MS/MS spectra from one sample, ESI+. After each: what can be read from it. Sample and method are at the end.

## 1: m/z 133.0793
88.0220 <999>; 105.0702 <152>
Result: Likely formula C5H12N2S ([M+H]+, ion C5H13N2S+). (p = 0.98). tR 8 s.
Candidates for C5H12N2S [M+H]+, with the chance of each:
Tetramethylthiourea, CN(C)C(=S)N(C)C 0.37
N,N'-Diethylthiourea, CCNC(=S)NCC 0.21
3-ethyl-1,1-dimethylthiourea, CCNC(=S)N(C)C 0.06
not listed 0.36
Peak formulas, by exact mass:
88.0220 C3H6NS+ loss of C2H7N

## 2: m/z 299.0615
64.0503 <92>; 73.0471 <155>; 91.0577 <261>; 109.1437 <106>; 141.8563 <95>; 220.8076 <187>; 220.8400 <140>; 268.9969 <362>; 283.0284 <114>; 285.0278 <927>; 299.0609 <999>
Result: Not annotated. tR 13 s.

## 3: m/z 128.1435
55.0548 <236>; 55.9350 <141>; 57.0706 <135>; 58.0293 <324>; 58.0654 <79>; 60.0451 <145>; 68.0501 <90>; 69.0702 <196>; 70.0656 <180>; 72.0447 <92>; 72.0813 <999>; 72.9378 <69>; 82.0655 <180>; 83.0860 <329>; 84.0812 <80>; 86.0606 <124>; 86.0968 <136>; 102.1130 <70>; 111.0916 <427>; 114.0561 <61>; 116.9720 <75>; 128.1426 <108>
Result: Likely formula C8H17N ([M+H]+, ion C8H18N+). (p = 0.92). tR 15 s.
Peak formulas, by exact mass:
128.1426 C8H18N+ (precursor)
86.0968 C5H12N+ loss of C3H6
84.0812 C5H10N+ loss of C3H8
83.0860 C6H11+ loss of C2H7N
72.0813 C4H10N+ loss of C4H8
70.0656 C4H8N+ loss of C4H10
69.0702 C5H9+ loss of C3H9N
58.0654 C3H8N+ loss of C5H10
57.0706 C4H9+ loss of C4H9N
55.0548 C4H7+ loss of C4H11N

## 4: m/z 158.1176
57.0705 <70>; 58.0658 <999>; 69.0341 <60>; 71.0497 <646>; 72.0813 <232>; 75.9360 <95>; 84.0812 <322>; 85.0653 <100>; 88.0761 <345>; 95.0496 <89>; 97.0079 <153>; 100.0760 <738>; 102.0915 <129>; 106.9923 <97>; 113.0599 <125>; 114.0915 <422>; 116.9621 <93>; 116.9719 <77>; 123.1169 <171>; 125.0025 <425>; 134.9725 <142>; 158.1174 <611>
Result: The ion is C8H16NO2+. (p = 0.95). tR 16 s.
Peak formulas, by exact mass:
158.1174 C8H16NO2+ (precursor)
114.0915 C6H12NO+ loss of C2H4O
113.0599 C6H9O2+ loss of C2H7N
102.0915 C5H12NO+ loss of C3H4O
100.0760 C5H10NO+ loss of C3H6O
95.0496 C6H7O+ loss of C2H9NO
88.0761 C4H10NO+ loss of C4H6O
85.0653 C5H9O+ loss of C3H7NO
84.0812 C5H10N+ loss of C3H6O2
72.0813 C4H10N+ loss of C4H6O2
71.0497 C4H7O+ loss of C4H9NO
69.0341 C4H5O+ loss of C4H11NO
58.0658 C3H8N+
57.0705 C4H9+

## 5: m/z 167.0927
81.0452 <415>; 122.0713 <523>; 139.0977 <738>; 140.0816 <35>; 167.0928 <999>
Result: The ion is C7H11N4O+. (p = 1.00). tR 16 s.
Peak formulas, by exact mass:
167.0928 C7H11N4O+ (precursor)
140.0816 C6H10N3O+ loss of HCN
139.0977 C6H11N4+ loss of CO
122.0713 C6H8N3+ loss of CH3NO
81.0452 C4H5N2+ loss of C3H6N2O

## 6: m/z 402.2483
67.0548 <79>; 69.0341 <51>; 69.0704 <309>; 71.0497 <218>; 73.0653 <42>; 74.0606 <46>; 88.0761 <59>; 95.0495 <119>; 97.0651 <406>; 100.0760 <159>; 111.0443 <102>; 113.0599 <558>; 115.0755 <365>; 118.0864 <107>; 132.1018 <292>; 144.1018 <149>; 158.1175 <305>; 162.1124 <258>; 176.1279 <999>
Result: The ion is C20H36NO7+. (p = 0.96). tR 17 s.
Peak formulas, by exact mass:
176.1279 C8H18NO3+
162.1124 C7H16NO3+
158.1175 C8H16NO2+
144.1018 C7H14NO2+
132.1018 C6H14NO2+
118.0864 C5H12NO2+
115.0755 C6H11O2+
113.0599 C6H9O2+
111.0443 C6H7O2+
100.0760 C5H10NO+
97.0651 C6H9O+
95.0495 C6H7O+
88.0761 C4H10NO+
74.0606 C3H8NO+
73.0653 C4H9O+
71.0497 C4H7O+
69.0704 C5H9+
69.0341 C4H5O+
67.0548 C5H7+

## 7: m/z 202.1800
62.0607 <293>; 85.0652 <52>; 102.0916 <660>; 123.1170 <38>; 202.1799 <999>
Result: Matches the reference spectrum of 4-Hydroxy-1-(2-hydroxyethyl)-2,2,6,6-tetramethylpiperidine. Formula C11H23NO2, ion [M+H]+, structure CC1(C)CC(O)CC(C)(C)N1CCO. Regioisomers cannot be ruled out by MS2. tR 17 s.
Peak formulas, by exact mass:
202.1799 C11H24NO2+ (precursor)
123.1170 C9H15+ loss of C2H9NO2
102.0916 C5H12NO+
85.0652 C5H9O+
62.0607 C2H8NO+

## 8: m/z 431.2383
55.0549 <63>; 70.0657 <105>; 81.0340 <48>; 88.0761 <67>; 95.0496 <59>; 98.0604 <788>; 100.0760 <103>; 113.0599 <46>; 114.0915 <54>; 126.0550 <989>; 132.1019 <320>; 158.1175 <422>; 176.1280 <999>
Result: The ion is C20H35N2O8+. This ion alone may not settle the call. (p = 0.94). tR 17 s.
Peak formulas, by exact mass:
176.1280 C8H18NO3+
158.1175 C8H16NO2+
132.1019 C6H14NO2+
126.0550 C6H8NO2+
114.0915 C6H12NO+
113.0599 C6H9O2+
100.0760 C5H10NO+
98.0604 C5H8NO+
95.0496 C6H7O+
88.0761 C4H10NO+
81.0340 C5H5O+
70.0657 C4H8N+
55.0549 C4H7+

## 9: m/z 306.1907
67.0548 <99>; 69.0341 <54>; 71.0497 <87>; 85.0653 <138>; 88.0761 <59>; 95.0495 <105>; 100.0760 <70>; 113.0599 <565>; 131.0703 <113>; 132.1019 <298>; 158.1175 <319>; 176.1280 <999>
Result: The ion is C14H28NO6+. (p = 0.99). tR 17 s.
Peak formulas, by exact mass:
176.1280 C8H18NO3+
158.1175 C8H16NO2+
132.1019 C6H14NO2+
131.0703 C6H11O3+
113.0599 C6H9O2+
100.0760 C5H10NO+
95.0495 C6H7O+
88.0761 C4H10NO+
85.0653 C5H9O+
71.0497 C4H7O+
69.0341 C4H5O+
67.0548 C5H7+

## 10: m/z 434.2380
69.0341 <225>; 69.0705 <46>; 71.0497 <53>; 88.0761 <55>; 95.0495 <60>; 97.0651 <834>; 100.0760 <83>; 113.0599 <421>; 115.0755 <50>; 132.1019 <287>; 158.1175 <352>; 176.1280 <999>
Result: The ion is C20H36NO9+. Likely class: Organooxygen compounds. (p = 0.96). tR 17 s.
Peak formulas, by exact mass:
176.1280 C8H18NO3+
158.1175 C8H16NO2+
132.1019 C6H14NO2+
115.0755 C6H11O2+
113.0599 C6H9O2+
100.0760 C5H10NO+
97.0651 C6H9O+
95.0495 C6H7O+
88.0761 C4H10NO+
71.0497 C4H7O+
69.0705 C5H9+
69.0341 C4H5O+

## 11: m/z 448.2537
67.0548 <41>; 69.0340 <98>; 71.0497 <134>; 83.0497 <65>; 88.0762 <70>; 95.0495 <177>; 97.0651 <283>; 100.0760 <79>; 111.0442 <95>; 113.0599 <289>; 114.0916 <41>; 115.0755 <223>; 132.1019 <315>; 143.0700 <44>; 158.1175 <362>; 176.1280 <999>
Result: The ion is C21H38NO9+. (p = 0.92). tR 18 s.
Peak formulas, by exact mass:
176.1280 C8H18NO3+
158.1175 C8H16NO2+
143.0700 C7H11O3+
132.1019 C6H14NO2+
115.0755 C6H11O2+
114.0916 C6H12NO+
113.0599 C6H9O2+
111.0442 C6H7O2+
100.0760 C5H10NO+
97.0651 C6H9O+
95.0495 C6H7O+
88.0762 C4H10NO+
83.0497 C5H7O+
71.0497 C4H7O+
69.0340 C4H5O+
67.0548 C5H7+

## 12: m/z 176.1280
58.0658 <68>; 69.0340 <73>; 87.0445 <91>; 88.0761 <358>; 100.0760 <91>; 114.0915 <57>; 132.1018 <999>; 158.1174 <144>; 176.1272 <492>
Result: The ion is C8H18NO3+. (p = 1.00) May be an in-source fragment of scan 6. tR 18 s.
Peak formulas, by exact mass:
176.1272 C8H18NO3+ (precursor)
158.1174 C8H16NO2+ loss of H2O
132.1018 C6H14NO2+ loss of C2H4O
114.0915 C6H12NO+ loss of C2H6O2
100.0760 C5H10NO+ loss of C3H8O2
88.0761 C4H10NO+ loss of C4H8O2
87.0445 C4H7O2+ loss of C4H11NO
69.0340 C4H5O+
58.0658 C3H8N+

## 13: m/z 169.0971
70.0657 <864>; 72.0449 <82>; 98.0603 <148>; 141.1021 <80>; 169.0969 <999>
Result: The ion is C8H13N2O2+. Likely class: Carboxylic acids and derivatives. Possibly formed in the source. (p = 1.00). tR 18 s.
Peak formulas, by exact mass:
169.0969 C8H13N2O2+ (precursor)
141.1021 C7H13N2O+ loss of CO
98.0603 C5H8NO+ loss of C3H5NO
72.0449 C3H6NO+ loss of C5H7NO
70.0657 C4H8N+ loss of C4H5NO2

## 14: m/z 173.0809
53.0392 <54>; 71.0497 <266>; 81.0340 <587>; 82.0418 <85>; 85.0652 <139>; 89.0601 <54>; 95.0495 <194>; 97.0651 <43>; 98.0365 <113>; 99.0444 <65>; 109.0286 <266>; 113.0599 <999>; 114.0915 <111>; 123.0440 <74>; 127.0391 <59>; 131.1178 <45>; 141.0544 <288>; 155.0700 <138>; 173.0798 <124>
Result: Likely formula C8H12O4 ([M+H]+, ion C8H13O4+). (p = 0.85). tR 18 s.
Candidates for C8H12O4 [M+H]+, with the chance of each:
COC1C=CC(=O)C(C)(OC)O1 (in silico) 0.05
4,6-dimethoxy-6-methyl-2H-pyran-5-one, COC1=CCOC(C)(OC)C1=O 0.04
5-hydroxy-2,4-dimethoxy-5-methylcyclopent-2-en-1-one, COC1=CC(OC)C(C)(O)C1=O 0.03
not listed 0.88
Peak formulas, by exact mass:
173.0798 C8H13O4+ (precursor)
155.0700 C8H11O3+ loss of H2O
141.0544 C7H9O3+ loss of CH4O
127.0391 C6H7O3+ loss of C2H6O
123.0440 C7H7O2+ loss of CH6O2
113.0599 C6H9O2+ loss of C2H4O2
109.0286 C6H5O2+ loss of C2H8O2
99.0444 C5H7O2+ loss of C3H6O2
97.0651 C6H9O+ loss of C2H4O3
95.0495 C6H7O+ loss of C2H6O3
89.0601 C4H9O2+ loss of C4H4O2
85.0652 C5H9O+ loss of C3H4O3
81.0340 C5H5O+ loss of C3H8O3
71.0497 C4H7O+
53.0392 C4H5+

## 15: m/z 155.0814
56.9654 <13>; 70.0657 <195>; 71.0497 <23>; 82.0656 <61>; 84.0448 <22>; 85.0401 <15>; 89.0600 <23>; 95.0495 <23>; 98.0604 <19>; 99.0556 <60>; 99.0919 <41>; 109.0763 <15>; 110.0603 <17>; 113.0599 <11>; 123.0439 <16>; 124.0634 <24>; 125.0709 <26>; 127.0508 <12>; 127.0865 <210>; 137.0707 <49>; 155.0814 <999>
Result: The ion is C7H11N2O2+. (p = 1.00). tR 19 s.
Peak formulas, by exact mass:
155.0814 C7H11N2O2+ (precursor)
137.0707 C7H9N2O+ loss of H2O
127.0865 C6H11N2O+ loss of CO
127.0508 C5H7N2O2+ loss of C2H4
125.0709 C6H9N2O+ loss of CH2O
124.0634 C6H8N2O+•
113.0599 C6H9O2+ loss of CH2N2
110.0603 C6H8NO+ loss of CH3NO
109.0763 C6H9N2+ loss of CH2O2
99.0919 C5H11N2+ loss of C2O2
99.0556 C4H7N2O+ loss of C3H4O
98.0604 C5H8NO+ loss of C2H3NO
95.0495 C6H7O+ loss of CH4N2O
85.0401 C3H5N2O+ loss of C4H6O
84.0448 C4H6NO+ loss of C3H5NO
82.0656 C5H8N+ loss of C2H3NO2
71.0497 C4H7O+ loss of C3H4N2O
70.0657 C4H8N+ loss of C3H3NO2

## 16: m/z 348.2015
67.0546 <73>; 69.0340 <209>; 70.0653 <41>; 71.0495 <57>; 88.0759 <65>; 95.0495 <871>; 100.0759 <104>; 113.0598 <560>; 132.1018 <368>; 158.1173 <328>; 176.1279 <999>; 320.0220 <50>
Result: The ion is C16H30NO7+. Likely class: Organooxygen compounds. (p = 0.98). tR 19 s.
Peak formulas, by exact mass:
176.1279 C8H18NO3+
158.1173 C8H16NO2+
132.1018 C6H14NO2+
113.0598 C6H9O2+
100.0759 C5H10NO+
95.0495 C6H7O+
88.0759 C4H10NO+
71.0495 C4H7O+
70.0653 C4H8N+
69.0340 C4H5O+
67.0546 C5H7+

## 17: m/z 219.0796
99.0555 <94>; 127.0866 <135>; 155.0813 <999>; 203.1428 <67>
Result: Likely formula C8H14N2O3S ([M+H]+, ion C8H15N2O3S+). Likely class: Carboxylic acids and derivatives. (p = 0.98). tR 20 s.
Candidates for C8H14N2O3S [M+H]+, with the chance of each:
CC1NC(=O)C(CC[S+](C)[O-])NC1=O (in silico) 0.10
not listed 0.90
Peak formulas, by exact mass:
155.0813 C7H11N2O2+ loss of CH4OS
127.0866 C6H11N2O+ loss of C2H4O2S
99.0555 C4H7N2O+

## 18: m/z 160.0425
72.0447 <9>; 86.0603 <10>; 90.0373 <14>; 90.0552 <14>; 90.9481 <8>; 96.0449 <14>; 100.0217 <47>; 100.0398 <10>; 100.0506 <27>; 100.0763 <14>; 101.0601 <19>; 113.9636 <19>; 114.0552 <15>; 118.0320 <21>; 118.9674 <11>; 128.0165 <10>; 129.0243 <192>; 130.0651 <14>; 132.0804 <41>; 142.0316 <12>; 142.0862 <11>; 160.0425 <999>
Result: The ion is best explained as C6H10NO2S+. tR 20 s.
Peak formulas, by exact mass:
160.0425 C6H10NO2S+ (precursor)
142.0316 C6H8NOS+ loss of H2O
128.0165 C5H6NOS+ loss of CH4O
118.0320 C4H8NOS+ loss of C2H2O
114.0552 C5H8NO2+ loss of CH2S
101.0601 C5H9O2+ loss of CHNS
100.0763 C5H10NO+ loss of COS
100.0398 C4H6NO2+ loss of C2H4S
100.0217 C4H6NS+ loss of C2H4O2
96.0449 C5H6NO+ loss of CH4OS
90.0552 C3H8NO2+ loss of C3H2S
90.0373 C3H8NS+ loss of C3H2O2
86.0603 C4H8NO+ loss of C2H2OS
72.0447 C3H6NO+ loss of C3H4OS

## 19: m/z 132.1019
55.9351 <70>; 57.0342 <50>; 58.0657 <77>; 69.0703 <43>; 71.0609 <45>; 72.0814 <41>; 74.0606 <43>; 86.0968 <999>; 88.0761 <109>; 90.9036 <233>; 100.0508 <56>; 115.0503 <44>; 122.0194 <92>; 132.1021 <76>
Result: Likely formula C6H13NO2 ([M+H]+, ion C6H14NO2+). (p = 0.92). tR 21 s.
Peak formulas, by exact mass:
132.1021 C6H14NO2+ (precursor)
88.0761 C4H10NO+ loss of C2H4O
86.0968 C5H12N+ loss of CH2O2
74.0606 C3H8NO+ loss of C3H6O
72.0814 C4H10N+ loss of C2H4O2
69.0703 C5H9+ loss of CH5NO2
58.0657 C3H8N+ loss of C3H6O2
57.0342 C3H5O+ loss of C3H9NO

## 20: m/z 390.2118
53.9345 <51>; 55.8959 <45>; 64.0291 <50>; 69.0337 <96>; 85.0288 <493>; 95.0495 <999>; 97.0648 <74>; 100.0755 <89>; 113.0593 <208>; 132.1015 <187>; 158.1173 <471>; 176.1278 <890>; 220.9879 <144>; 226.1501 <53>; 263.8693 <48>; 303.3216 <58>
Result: The ion is C18H32NO8+. Likely class: Organooxygen compounds. (p = 0.97). tR 21 s.
Peak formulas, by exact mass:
176.1278 C8H18NO3+
158.1173 C8H16NO2+
132.1015 C6H14NO2+
113.0593 C6H9O2+
100.0755 C5H10NO+
97.0648 C6H9O+
95.0495 C6H7O+
85.0288 C4H5O2+
69.0337 C4H5O+

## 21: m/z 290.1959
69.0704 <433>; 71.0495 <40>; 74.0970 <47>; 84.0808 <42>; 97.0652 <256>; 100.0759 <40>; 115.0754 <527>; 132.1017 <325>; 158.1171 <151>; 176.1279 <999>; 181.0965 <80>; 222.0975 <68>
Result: The ion is C14H28NO5+. (p = 0.98). tR 21 s.
Peak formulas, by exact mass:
176.1279 C8H18NO3+
158.1171 C8H16NO2+
132.1017 C6H14NO2+
115.0754 C6H11O2+
100.0759 C5H10NO+
97.0652 C6H9O+
84.0808 C5H10N+
74.0970 C4H12N+
71.0495 C4H7O+
69.0704 C5H9+

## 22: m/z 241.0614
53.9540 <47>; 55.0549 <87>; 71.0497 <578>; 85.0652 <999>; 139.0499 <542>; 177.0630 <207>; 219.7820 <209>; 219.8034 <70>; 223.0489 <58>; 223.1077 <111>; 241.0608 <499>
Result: Likely formula C8H14N2O3S ([M+Na]+, ion C8H14N2NaO3S+). Likely class: Carboxylic acids and derivatives. This ion alone may not settle the call. (p = 0.92). tR 21 s.
Peak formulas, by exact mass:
241.0608 C8H14N2NaO3S+ (precursor)
177.0630 C7H10N2NaO2+ loss of CH4OS
139.0499 C6H7N2O2+
85.0652 C5H9O+
71.0497 C4H7O+
55.0549 C4H7+

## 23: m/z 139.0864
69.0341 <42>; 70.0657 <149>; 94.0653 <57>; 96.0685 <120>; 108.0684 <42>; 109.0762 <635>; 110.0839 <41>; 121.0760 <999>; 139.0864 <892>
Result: The ion is C7H11N2O+. (p = 1.00). tR 22 s.
Peak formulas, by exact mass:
139.0864 C7H11N2O+ (precursor)
121.0760 C7H9N2+ loss of H2O
109.0762 C6H9N2+ loss of CH2O
94.0653 C6H8N+ loss of CH3NO
70.0657 C4H8N+ loss of C3H3NO
69.0341 C4H5O+ loss of C3H6N2

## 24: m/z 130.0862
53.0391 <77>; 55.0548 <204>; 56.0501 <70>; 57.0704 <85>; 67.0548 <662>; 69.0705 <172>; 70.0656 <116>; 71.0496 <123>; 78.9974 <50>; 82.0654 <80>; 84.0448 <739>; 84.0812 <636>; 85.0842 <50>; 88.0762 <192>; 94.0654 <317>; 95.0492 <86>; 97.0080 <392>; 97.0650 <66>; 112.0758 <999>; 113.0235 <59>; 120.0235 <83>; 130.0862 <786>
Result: The ion is C6H12NO2+. (p = 0.98). tR 22 s.
Peak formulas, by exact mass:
130.0862 C6H12NO2+ (precursor)
112.0758 C6H10NO+ loss of H2O
95.0492 C6H7O+ loss of H2O + NH3
94.0654 C6H8N+ loss of 2 H2O
88.0762 C4H10NO+ loss of C2H2O
84.0812 C5H10N+ loss of CH2O2
84.0448 C4H6NO+ loss of C2H6O
82.0654 C5H8N+ loss of CH4O2
71.0496 C4H7O+ loss of C2H5NO
70.0656 C4H8N+ loss of C2H4O2
69.0705 C5H9+ loss of CH3NO2
67.0548 C5H7+ loss of CH5NO2
57.0704 C4H9+ loss of C2H3NO2
56.0501 C3H6N+ loss of C3H6O2
55.0548 C4H7+ loss of C2H5NO2
53.0391 C4H5+ loss of C2H7NO2

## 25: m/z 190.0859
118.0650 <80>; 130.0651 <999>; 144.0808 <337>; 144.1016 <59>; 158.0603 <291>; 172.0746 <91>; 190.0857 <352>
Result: Likely formula C11H11NO2 ([M+H]+, ion C11H12NO2+). (p = 0.88). tR 23 s.
Candidates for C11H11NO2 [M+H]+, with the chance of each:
2-hydroxy-3-(1H-indol-3-yl)propanal, O=CC(O)Cc1c[nH]c2ccccc12 0.25
2-hydroxy-3-(1H-indol-2-yl)propanal, O=CC(O)Cc1cc2ccccc2[nH]1 0.05
not listed 0.70
Peak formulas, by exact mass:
190.0857 C11H12NO2+ (precursor)
158.0603 C10H8NO+ loss of CH4O
144.0808 C10H10N+ loss of CH2O2
130.0651 C9H8N+ loss of C2H4O2
118.0650 C8H8N+ loss of C3H4O2

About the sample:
Organism or sample type: Streptomyces sp.
MS platform: Q Exactive HF
Study: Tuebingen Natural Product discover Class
Tags: Natural compounds, Streptomyces
Repository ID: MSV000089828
